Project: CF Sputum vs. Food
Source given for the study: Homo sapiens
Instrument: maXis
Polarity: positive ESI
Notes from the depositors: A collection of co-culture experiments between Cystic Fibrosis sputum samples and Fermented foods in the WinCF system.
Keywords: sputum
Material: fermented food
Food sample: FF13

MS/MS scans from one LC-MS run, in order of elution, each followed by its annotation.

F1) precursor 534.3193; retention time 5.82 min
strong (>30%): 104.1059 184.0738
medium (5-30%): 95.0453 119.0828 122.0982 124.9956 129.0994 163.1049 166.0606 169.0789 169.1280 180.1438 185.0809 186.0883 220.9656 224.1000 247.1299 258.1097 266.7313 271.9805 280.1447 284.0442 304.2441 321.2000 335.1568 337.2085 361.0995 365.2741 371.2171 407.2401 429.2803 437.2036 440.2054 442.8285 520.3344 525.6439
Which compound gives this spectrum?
Composition C26H49NO8P+; not identified further. Likely class: Glycerophospholipids.
Peak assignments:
  m/z 185.0809 C9H13O4+
  m/z 186.0883 C5H17NO4P+
  m/z 258.1097 C8H21NO6P+

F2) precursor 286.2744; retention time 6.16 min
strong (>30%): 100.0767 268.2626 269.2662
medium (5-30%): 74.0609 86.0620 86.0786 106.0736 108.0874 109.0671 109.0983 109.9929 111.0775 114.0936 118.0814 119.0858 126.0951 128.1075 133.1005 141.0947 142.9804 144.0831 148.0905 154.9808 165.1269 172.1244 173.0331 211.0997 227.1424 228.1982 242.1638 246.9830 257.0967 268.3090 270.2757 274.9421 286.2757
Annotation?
Composition C17H36NO2+; not identified further.
Peak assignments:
  m/z 74.0609 C3H8NO+
  m/z 100.0767 C5H10NO+ (loss of C12H26O)
  m/z 119.0858 C9H11+ (loss of C8H25NO2)
  m/z 128.1075 C7H14NO+ (loss of C10H22O)
  m/z 133.1005 C10H13+ (loss of C7H23NO2)
  m/z 268.2626 C17H34NO+ (loss of H2O)
  m/z 286.2757 C17H36NO2+ (precursor)

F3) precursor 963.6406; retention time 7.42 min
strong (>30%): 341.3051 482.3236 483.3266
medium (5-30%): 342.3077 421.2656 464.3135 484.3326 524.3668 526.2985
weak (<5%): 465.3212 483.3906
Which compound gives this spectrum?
Composition C46H97N2O14P2+; not identified further. Likely class: Glycerophospholipids.
Peak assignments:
  m/z 341.3051 C21H41O3+
  m/z 464.3135 C23H47NO6P+
  m/z 465.3212 C27H45O6+
  m/z 482.3236 C23H49NO7P+

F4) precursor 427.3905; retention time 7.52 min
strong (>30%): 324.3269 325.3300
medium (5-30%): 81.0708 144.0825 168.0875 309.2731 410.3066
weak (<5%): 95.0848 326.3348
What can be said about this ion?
Ion C25H51N2O3+, likely [M+H]+ of C25H50N2O3; structure open. Likely class: Carboxylic acids and derivatives.
Structure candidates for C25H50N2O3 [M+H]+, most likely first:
  carboxymethyl-dimethyl-[3-(octadecanoylamino)propyl]azanium, CCCCCCCCCCCCCCCCCC(=O)NCCC[N+](C)(C)CC(=O)[O-] 0.38
  CC(C)CCCCCCCCCCCCCCC(=O)NCCC[N+](C)(C)CC(=O)[O-] 0.06
  other 0.56
Peak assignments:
  m/z 81.0708 C6H9+
  m/z 95.0848 C7H11+
  m/z 324.3269 C21H42NO+ (loss of C4H9NO2)

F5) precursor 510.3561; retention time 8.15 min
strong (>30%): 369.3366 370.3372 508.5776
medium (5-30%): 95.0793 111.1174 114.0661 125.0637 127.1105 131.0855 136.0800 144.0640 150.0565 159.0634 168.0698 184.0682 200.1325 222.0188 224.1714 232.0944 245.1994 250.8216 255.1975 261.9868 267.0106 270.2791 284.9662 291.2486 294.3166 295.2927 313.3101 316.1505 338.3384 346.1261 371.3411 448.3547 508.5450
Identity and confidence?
Composition C25H53NO7P+; not identified further. Likely class: Glycerophospholipids.
Peak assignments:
  m/z 111.1174 C8H15+
  m/z 131.0855 C10H11+
  m/z 232.0944 C6H19NO6P+
  m/z 270.2791 C17H36NO+
  m/z 294.3166 C20H40N+
  m/z 313.3101 C20H41O2+ (loss of C5H12NO5P)
  m/z 369.3366 C23H45O3+ (loss of C2H8NO4P)
  m/z 448.3547 C24H51NO4P+ (loss of CH2O3)

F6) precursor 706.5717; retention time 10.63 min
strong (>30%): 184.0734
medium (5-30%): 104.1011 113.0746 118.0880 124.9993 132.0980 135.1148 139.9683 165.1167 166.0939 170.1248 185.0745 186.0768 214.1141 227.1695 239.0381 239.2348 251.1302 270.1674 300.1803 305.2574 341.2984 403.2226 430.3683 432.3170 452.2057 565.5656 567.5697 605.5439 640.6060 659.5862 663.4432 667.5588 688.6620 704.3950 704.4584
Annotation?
Level 3: PC O-31:0 | C39H80NO7P | [M+H]+. Sum composition; the individual chains are not resolved.
Peak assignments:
  m/z 124.9993 C2H6O4P+
  m/z 567.5697 C37H75O3+ (loss of C2H6NO4P)

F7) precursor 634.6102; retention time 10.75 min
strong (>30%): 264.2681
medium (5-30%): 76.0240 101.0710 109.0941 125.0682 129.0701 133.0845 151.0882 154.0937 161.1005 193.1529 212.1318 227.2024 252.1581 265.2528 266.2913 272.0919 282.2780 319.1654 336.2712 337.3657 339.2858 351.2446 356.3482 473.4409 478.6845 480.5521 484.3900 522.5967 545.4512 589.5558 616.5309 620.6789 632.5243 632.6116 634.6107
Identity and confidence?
Lipid: Cer 18:1;O2/23:1 (C41H79NO3, [M+H]+). Double-bond positions are not determined.
Peak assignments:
  m/z 129.0701 C10H9+
  m/z 264.2681 C18H34N+
  m/z 265.2528 C18H33O+
  m/z 480.5521 C33H70N+ (loss of C8H10O3)
  m/z 522.5967 C36H76N+ (loss of C5H4O3)
  m/z 589.5558 C39H73O3+ (loss of C2H7N)
  m/z 634.6107 C41H80NO3+ (precursor)

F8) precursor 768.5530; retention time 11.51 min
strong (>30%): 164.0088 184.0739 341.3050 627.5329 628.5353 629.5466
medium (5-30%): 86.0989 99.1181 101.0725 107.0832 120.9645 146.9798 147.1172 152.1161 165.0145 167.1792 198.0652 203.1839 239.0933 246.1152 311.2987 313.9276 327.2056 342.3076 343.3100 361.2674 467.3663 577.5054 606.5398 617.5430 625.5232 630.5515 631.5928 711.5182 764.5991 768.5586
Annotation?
Composition C43H79NO8P+; not identified further. Likely class: Glycerophospholipids.
Peak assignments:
  m/z 147.1172 C11H15+
  m/z 167.1792 C12H23+
  m/z 239.0933 C15H13NO2+•
  m/z 327.2056 C17H29NO5+•
  m/z 341.3050 C21H41O3+
  m/z 467.3663 C28H52O3P+
  m/z 625.5232 C41H69O4+ (loss of C2H10NO4P)
  m/z 627.5329 C41H71O4+ (loss of C2H8NO4P)
  m/z 631.5928 C41H77NO3+•
  m/z 711.5182 C40H74NO7P+•
  m/z 768.5586 C43H79NO8P+ (precursor)

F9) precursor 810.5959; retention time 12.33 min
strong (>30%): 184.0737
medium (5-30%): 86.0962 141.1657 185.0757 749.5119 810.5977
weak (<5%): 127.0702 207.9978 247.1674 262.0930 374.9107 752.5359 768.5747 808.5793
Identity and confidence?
Level 3: PC 38:4 | C46H84NO8P | [M+H]+.
Peak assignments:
  m/z 86.0962 C5H12N+
  m/z 810.5977 C46H85NO8P+ (precursor)

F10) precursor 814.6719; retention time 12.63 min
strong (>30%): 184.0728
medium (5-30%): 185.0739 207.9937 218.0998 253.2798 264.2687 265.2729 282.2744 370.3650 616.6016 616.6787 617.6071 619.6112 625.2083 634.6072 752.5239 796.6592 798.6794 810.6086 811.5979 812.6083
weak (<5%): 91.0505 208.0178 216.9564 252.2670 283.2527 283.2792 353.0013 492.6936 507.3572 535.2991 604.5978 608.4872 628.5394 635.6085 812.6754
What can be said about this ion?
The ion is best explained as C47H93NO7P+.
Peak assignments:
  m/z 264.2687 C18H34N+
  m/z 616.6016 C41H78NO2+ (loss of C6H15O5P)
  m/z 616.6787 C43H86N+ (loss of C4H7O7P)
  m/z 796.6592 C47H91NO6P+ (loss of H2O)
